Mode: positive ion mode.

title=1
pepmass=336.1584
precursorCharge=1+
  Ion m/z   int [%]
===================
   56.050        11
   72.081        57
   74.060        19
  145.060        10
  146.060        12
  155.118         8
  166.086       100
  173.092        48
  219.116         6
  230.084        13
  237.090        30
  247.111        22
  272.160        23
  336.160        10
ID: C13H26N3O5S+; most likely C13H25N3O5S as [M+H]+. No structure assigned. Elutes at 0.5 min.

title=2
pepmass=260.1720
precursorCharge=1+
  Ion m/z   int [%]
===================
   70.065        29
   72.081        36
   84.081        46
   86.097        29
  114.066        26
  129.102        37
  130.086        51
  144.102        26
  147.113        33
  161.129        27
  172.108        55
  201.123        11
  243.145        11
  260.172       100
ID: C10H22N5O3+; most likely C10H21N5O3 as [M+H]+. No structure assigned. Likely class: Carboxylic acids and derivatives. Elutes at 0.4 min.

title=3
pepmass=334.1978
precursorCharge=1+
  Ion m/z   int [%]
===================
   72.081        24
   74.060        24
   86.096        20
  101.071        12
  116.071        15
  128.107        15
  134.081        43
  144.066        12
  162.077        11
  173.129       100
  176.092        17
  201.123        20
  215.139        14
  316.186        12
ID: C14H28N3O6+; most likely C14H27N3O6 as [M+H]+. No structure assigned. Elutes at 0.6 min.

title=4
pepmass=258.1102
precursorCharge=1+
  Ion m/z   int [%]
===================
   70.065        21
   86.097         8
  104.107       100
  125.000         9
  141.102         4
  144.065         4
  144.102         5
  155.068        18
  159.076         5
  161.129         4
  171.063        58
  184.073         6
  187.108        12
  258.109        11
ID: Composition C8H21NO6P+; not identified further. Likely class: Glycerophospholipids. Elutes at 0.4 min.

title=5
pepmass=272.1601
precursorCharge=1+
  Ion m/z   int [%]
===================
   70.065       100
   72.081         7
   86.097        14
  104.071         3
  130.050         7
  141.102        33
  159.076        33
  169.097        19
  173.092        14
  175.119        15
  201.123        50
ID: C12H22N3O4+; most likely C12H21N3O4 as [M+H]+. No structure assigned. Elutes at 0.5 min.

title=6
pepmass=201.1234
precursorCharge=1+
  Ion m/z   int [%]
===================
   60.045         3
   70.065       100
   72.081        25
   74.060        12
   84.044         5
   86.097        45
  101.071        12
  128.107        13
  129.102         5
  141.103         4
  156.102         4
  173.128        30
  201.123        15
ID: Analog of Pro-ile (CCC(C)C(NC(=O)C1CCCN1)C(=O)O); mass difference -28.0313, -C2H4. Formula C9H16N2O3, [M+H]+. The link is tentative. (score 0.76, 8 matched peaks) Possibly an in-source product of scan 5. Elutes at 0.5 min.

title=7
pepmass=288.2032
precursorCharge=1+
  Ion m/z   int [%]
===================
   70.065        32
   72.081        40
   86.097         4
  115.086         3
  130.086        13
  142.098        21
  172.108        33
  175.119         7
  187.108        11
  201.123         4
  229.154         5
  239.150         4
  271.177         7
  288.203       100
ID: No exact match. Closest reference: Valylarginine, CC(C)C(N)C(=O)NC(CCCN=C(N)N)C(=O)O ([M+H]+ 274.1874), shifted by +14.0157 (+CH2). So [M+H]+ of C12H25N5O3. Treat the relationship as a lead only. Elutes at 0.4 min.

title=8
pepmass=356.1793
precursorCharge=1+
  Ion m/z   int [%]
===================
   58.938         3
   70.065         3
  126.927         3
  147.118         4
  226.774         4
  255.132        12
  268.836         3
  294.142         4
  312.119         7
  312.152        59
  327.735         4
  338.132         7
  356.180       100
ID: C14H27N3NaO6+; most likely C14H27N3O6 as [M+Na]+. No structure assigned. This ion alone may not settle the call. Elutes at 0.6 min.

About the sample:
Source given for the study: environmental samples
MS platform: Q Exactive
Study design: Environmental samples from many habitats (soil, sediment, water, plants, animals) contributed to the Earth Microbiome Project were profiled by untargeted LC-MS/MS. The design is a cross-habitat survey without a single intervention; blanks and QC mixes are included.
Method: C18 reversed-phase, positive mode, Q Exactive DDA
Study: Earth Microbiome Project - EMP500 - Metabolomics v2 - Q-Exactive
